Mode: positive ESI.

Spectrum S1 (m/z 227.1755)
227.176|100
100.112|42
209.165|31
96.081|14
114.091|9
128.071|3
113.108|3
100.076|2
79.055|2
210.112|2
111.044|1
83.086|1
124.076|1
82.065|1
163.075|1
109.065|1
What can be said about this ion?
Ion formula C12H23N2O2+; adduct and structure open. tR 2.6 min.
Peak formulas, by exact mass: 227.176 C12H23N2O2+ precursor | 209.165 C12H21N2O+ (H2O lost) | 128.071 C6H10NO2+ (C6H13N lost) | 114.091 C6H12NO+ | 113.108 C6H13N2+ | 100.112 C6H14N+ | 100.076 C5H10NO+ | 96.081 C6H10N+ | 79.055 C6H7+

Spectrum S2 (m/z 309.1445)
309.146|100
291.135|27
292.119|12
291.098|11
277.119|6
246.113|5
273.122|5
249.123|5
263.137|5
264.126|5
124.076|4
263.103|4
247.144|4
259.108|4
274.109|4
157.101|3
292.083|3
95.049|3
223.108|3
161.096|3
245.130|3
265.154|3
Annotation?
Ion formula C15H21N2O5+; adduct and structure open. tR 2.7 min.
Peak formulas, by exact mass: 309.146 C15H21N2O5+ precursor | 291.135 C15H19N2O4+ (H2O lost) | 277.119 C14H17N2O4+ (CH4O lost) | 265.154 C14H21N2O3+ (CO2 lost) | 263.103 C13H15N2O4+ (C2H6O lost) | 259.108 C14H15N2O3+ (CH6O2 lost) | 249.123 C13H17N2O3+ (C2H4O2 lost) | 247.144 C14H19N2O2+ (CH2O3 lost) | 246.113 C14H16NO3+ (CH5NO2 lost) | 223.108 C11H15N2O3+ (C4H6O2 lost) | 161.096 C11H13O+ | 157.101 C12H13+ | 124.076 C7H10NO+ | 95.049 C6H7O+

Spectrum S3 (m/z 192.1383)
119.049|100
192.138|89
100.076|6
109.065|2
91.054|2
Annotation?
Ion formula C12H18NO+; adduct and structure open. Likely class: Benzene and substituted derivatives. tR 2.7 min.
Peak formulas, by exact mass: 192.138 C12H18NO+ precursor | 119.049 C8H7O+ (C4H11N lost) | 100.076 C5H10NO+ (C7H8 lost)

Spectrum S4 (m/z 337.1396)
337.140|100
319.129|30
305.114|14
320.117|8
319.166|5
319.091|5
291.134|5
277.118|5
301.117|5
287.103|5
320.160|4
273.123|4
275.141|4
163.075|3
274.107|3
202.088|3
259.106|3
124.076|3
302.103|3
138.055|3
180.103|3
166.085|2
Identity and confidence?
Ion formula C16H21N2O6+; adduct and structure open. tR 2.7 min.
Peak formulas, by exact mass: 337.140 C16H21N2O6+ precursor | 319.129 C16H19N2O5+ (H2O lost) | 305.114 C15H17N2O5+ (CH4O lost) | 302.103 C16H16NO5+ (H2O + NH3 lost) | 291.134 C15H19N2O4+ (CH2O2 lost) | 287.103 C15H15N2O4+ (CH6O2 lost) | 277.118 C14H17N2O4+ (C2H4O2 lost) | 273.123 C15H17N2O3+ (CH2O2 + H2O lost) | 180.103 C10H14NO2+ | 166.085 C9H12NO2+ | 163.075 C10H11O2+ | 138.055 C7H8NO2+ | 124.076 C7H10NO+

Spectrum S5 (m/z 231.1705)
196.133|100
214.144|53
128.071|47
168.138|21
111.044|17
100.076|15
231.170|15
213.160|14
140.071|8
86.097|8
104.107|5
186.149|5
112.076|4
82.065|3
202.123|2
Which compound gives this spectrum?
Likely formula C11H22N2O3 ([M+H]+, ion C11H23N2O3+). tR 2.7 min.
Candidates for C11H22N2O3 [M+H]+, with the chance of each: NC(=O)CCCCC(=O)NCCCCCO (in silico), p=0.14 | something else, p=0.86
Peak formulas, by exact mass: 231.170 C11H23N2O3+ precursor | 214.144 C11H20NO3+ (NH3 lost) | 213.160 C11H21N2O2+ (H2O lost) | 196.133 C11H18NO2+ (H2O + NH3 lost) | 186.149 C10H20NO2+ (CH3NO lost) | 168.138 C10H18NO+ (CH5NO2 lost) | 128.071 C6H10NO2+ | 112.076 C6H10NO+ | 111.044 C6H7O2+ | 104.107 C5H14NO+ | 100.076 C5H10NO+ | 86.097 C5H12N+

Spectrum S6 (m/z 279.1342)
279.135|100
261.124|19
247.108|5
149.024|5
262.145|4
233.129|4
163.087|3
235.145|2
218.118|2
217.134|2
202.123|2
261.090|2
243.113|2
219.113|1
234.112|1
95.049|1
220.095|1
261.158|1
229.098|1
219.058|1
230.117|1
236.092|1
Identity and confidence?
Ion formula C14H19N2O4+; adduct and structure open. tR 2.7 min.
Peak formulas, by exact mass: 279.135 C14H19N2O4+ precursor | 261.124 C14H17N2O3+ (H2O lost) | 247.108 C13H15N2O3+ (CH4O lost) | 243.113 C14H15N2O2+ (2 H2O lost) | 236.092 C12H14NO4+ (C2H5N lost) | 235.145 C13H19N2O2+ (CO2 lost) | 234.112 C13H16NO3+ (CH3NO lost) | 233.129 C13H17N2O2+ (CH2O2 lost) | 229.098 C13H13N2O2+ (CH6O2 lost) | 219.113 C12H15N2O2+ (C2H4O2 lost) | 218.118 C13H16NO2+ (CH3NO2 lost) | 217.134 C13H17N2O+ (CH2O3 lost) | 202.123 C13H16NO+ (CH3NO3 lost) | 163.087 C9H11N2O+ | 149.024 C8H5O3+ | 95.049 C6H7O+

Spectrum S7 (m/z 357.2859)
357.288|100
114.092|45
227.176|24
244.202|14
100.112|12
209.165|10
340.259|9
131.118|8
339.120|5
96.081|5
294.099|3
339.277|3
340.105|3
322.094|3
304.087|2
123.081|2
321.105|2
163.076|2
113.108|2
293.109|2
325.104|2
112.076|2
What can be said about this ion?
Likely formula C18H36N4O3 ([M+H]+, ion C18H37N4O3+). tR 2.8 min.
Peak formulas, by exact mass: 357.288 C18H37N4O3+ precursor | 340.259 C18H34N3O3+ (NH3 lost) | 244.202 C12H26N3O2+ | 227.176 C12H23N2O2+ | 209.165 C12H21N2O+ | 163.076 C10H11O2+ | 131.118 C6H15N2O+ | 123.081 C8H11O+ | 114.092 C6H12NO+ | 113.108 C6H13N2+ | 112.076 C6H10NO+ | 100.112 C6H14N+ | 96.081 C6H10N+

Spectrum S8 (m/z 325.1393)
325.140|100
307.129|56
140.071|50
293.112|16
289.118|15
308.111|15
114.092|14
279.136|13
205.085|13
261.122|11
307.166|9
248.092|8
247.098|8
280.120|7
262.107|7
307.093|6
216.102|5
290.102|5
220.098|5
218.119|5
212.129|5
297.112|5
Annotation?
Ion formula C15H21N2O6+; adduct and structure open. tR 2.8 min.
Peak formulas, by exact mass: 325.140 C15H21N2O6+ precursor | 307.129 C15H19N2O5+ (H2O lost) | 290.102 C15H16NO5+ (H2O + NH3 lost) | 289.118 C15H17N2O4+ (2 H2O lost) | 262.107 C14H16NO4+ (CH5NO2 lost) | 248.092 C13H14NO4+ (C2H7NO2 lost) | 220.098 C12H14NO3+ | 218.119 C13H16NO2+ | 216.102 C13H14NO2+ | 212.129 C11H18NO3+ | 205.085 C12H13O3+ | 140.071 C7H10NO2+ | 114.092 C6H12NO+

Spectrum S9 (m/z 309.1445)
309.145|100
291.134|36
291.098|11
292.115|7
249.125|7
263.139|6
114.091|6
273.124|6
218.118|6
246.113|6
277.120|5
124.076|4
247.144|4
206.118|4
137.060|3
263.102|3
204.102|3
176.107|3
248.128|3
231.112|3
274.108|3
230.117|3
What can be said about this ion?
Ion formula C15H21N2O5+; adduct and structure open. tR 2.8 min.
Peak formulas, by exact mass: 309.145 C15H21N2O5+ precursor | 291.134 C15H19N2O4+ (H2O lost) | 274.108 C15H16NO4+ (H2O + NH3 lost) | 273.124 C15H17N2O3+ (2 H2O lost) | 263.139 C14H19N2O3+ (CH2O2 lost) | 263.102 C13H15N2O4+ (C2H6O lost) | 248.128 C14H18NO3+ (CH3NO2 lost) | 247.144 C14H19N2O2+ (CH2O3 lost) | 246.113 C14H16NO3+ (CH5NO2 lost) | 231.112 C13H15N2O2+ (C2H6O3 lost) | 230.117 C14H16NO2+ (CH5NO3 lost) | 218.118 C13H16NO2+ (C2H5NO3 lost) | 206.118 C12H16NO2+ | 204.102 C12H14NO2+ | 176.107 C11H14NO+ | 137.060 C8H9O2+ | 124.076 C7H10NO+ | 114.091 C6H12NO+

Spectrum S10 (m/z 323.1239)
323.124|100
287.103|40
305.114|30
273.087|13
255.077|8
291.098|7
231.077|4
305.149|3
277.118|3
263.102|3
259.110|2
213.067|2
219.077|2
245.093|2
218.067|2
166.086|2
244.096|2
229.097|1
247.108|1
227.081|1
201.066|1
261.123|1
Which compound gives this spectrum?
Likely formula C15H18N2O6 ([M+H]+, ion C15H19N2O6+). tR 2.8 min.
Peak formulas, by exact mass: 323.124 C15H19N2O6+ precursor | 305.114 C15H17N2O5+ (H2O lost) | 291.098 C14H15N2O5+ (CH4O lost) | 287.103 C15H15N2O4+ (2 H2O lost) | 277.118 C14H17N2O4+ (CH2O2 lost) | 273.087 C14H13N2O4+ (CH6O2 lost) | 263.102 C13H15N2O4+ (C2H4O2 lost) | 255.077 C14H11N2O3+ (CH8O3 lost) | 245.093 C13H13N2O3+ (C2H6O3 lost) | 231.077 C12H11N2O3+ (C3H8O3 lost) | 219.077 C11H11N2O3+ | 218.067 C8H12NO6+ | 213.067 C12H9N2O2+ | 166.086 C9H12NO2+

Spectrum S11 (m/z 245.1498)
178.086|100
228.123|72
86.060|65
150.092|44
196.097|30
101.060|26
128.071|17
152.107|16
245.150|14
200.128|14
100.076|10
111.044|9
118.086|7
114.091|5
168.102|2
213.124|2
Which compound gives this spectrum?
Ion formula C11H21N2O4+; adduct and structure open. tR 2.8 min.
Peak formulas, by exact mass: 245.150 C11H21N2O4+ precursor | 228.123 C11H18NO4+ (NH3 lost) | 200.128 C10H18NO3+ (CH3NO lost) | 196.097 C10H14NO3+ (CH7NO lost) | 178.086 C10H12NO2+ (CH9NO2 lost) | 152.107 C9H14NO+ (C2H7NO3 lost) | 150.092 C9H12NO+ (C2H9NO3 lost) | 128.071 C6H10NO2+ | 118.086 C5H12NO2+ | 114.091 C6H12NO+ | 111.044 C6H7O2+ | 101.060 C5H9O2+ | 100.076 C5H10NO+ | 86.060 C4H8NO+

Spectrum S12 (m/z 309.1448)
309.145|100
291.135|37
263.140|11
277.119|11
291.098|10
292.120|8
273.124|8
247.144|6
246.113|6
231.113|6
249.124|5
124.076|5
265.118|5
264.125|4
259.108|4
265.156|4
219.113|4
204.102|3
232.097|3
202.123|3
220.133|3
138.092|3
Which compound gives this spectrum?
Ion formula C15H21N2O5+; adduct and structure open. tR 2.9 min.
Peak formulas, by exact mass: 309.145 C15H21N2O5+ precursor | 291.135 C15H19N2O4+ (H2O lost) | 277.119 C14H17N2O4+ (CH4O lost) | 273.124 C15H17N2O3+ (2 H2O lost) | 265.156 C14H21N2O3+ (CO2 lost) | 265.118 C13H17N2O4+ (C2H4O lost) | 263.140 C14H19N2O3+ (CH2O2 lost) | 259.108 C14H15N2O3+ (CH6O2 lost) | 249.124 C13H17N2O3+ (C2H4O2 lost) | 247.144 C14H19N2O2+ (CH2O3 lost) | 246.113 C14H16NO3+ (CH5NO2 lost) | 232.097 C13H14NO3+ (C2H7NO2 lost) | 231.113 C13H15N2O2+ (C2H6O3 lost) | 220.133 C13H18NO2+ (C2H3NO3 lost) | 219.113 C12H15N2O2+ (C3H6O3 lost) | 204.102 C12H14NO2+ | 202.123 C13H16NO+ | 138.092 C8H12NO+ | 124.076 C7H10NO+

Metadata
Source given for the study: environmental samples
Acquired on: Q Exactive
Study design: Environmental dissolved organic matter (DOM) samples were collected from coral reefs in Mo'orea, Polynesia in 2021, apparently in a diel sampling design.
Material: reef water dissolved organic matter
Setting: coral reef
Project: Moorea2021 Diel PearlJam Recharge
